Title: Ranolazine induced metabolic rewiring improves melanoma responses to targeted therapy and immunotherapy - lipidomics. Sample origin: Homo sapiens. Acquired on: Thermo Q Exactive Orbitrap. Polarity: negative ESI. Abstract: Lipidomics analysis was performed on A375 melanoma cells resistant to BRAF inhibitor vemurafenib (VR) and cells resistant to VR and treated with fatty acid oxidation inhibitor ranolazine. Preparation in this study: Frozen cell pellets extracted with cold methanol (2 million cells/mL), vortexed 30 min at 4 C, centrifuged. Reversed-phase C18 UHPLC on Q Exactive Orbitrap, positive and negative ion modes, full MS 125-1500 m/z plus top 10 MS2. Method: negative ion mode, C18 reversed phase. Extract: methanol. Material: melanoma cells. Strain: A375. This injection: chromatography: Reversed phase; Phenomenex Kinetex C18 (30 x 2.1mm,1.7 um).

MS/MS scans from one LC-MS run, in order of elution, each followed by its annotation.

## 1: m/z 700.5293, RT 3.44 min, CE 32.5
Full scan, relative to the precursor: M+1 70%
(57.0490, 4%)
(57.0525, 3%)
(59.0124, 8%)
(61.9869, 4%)
(78.9574, 11%)
(79.8792, 4%)
(92.1020, 16%)
(125.8511, 4%)
(253.2173, 14%) <C16H29O2->
(255.2330, 97%) <C16H31O2->
(281.2487, 100%) <C18H33O2->
(509.5729, 5%)
Annotation: Likely formula C39H76NO7P ([M-H]-, ion C39H75NO7P-). Class: Glycerophospholipids.

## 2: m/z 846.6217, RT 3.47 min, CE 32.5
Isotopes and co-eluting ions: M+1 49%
(59.0124, 11%)
(61.9869, 13%)
(78.9576, 15%)
(92.0975, 4%)
(92.1035, 3%)
(168.0424, 17%) <C4H11NO4P->
(224.0696, 3%)
(255.2326, 18%) <C16H31O2->
(281.2489, 100%) <C18H33O2->
(282.2513, 7%)
(283.2646, 37%) <C18H35O2->
(309.2800, 6%) <C20H37O2->
(390.8421, 2%)
(508.3403, 2%)
(642.5795, 2%)
(682.4744, 2%)
(772.6332, 10%)
Annotation: Ion formula C46H89NO10P-; adduct and structure open. Class: Glycerophospholipids.

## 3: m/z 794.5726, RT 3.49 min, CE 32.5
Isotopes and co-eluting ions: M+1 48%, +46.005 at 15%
(59.0123, 10%)
(61.9869, 21%)
(78.9573, 12%)
(92.1029, 29%)
(124.9067, 11%)
(136.8740, 11%)
(255.2326, 34%) <C16H31O2->
(256.2376, 18%)
(281.2494, 40%)
(283.2643, 76%) <C18H35O2->
(331.2634, 100%) <C22H35O2->
(445.1586, 13%)
(452.2165, 12%)
Annotation: Ion formula C45H81NO8P-; adduct and structure open. Class: Glycerophospholipids.

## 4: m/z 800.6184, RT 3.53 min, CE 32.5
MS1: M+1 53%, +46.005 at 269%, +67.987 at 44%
(61.9865, 8%)
(69.0975, 7%)
(158.1512, 9%)
(229.1107, 7%)
(253.2176, 21%) <C16H29O2->
(281.2485, 100%) <C18H33O2->
(339.3270, 31%) <C22H43O2->
Annotation: Likely formula C45H88NO8P ([M-H]-, ion C45H87NO8P-). Class: Glycerophospholipids.

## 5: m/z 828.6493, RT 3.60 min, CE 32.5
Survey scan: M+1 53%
(68.9019, 9%)
(121.1579, 9%)
(137.9412, 9%)
(281.2487, 100%) <C18H33O2->
(360.3688, 11%)
(367.3581, 32%) <C24H47O2->
(571.6120, 13%)
Annotation: [M-H]- of PE 42:1, C47H92NO8P.
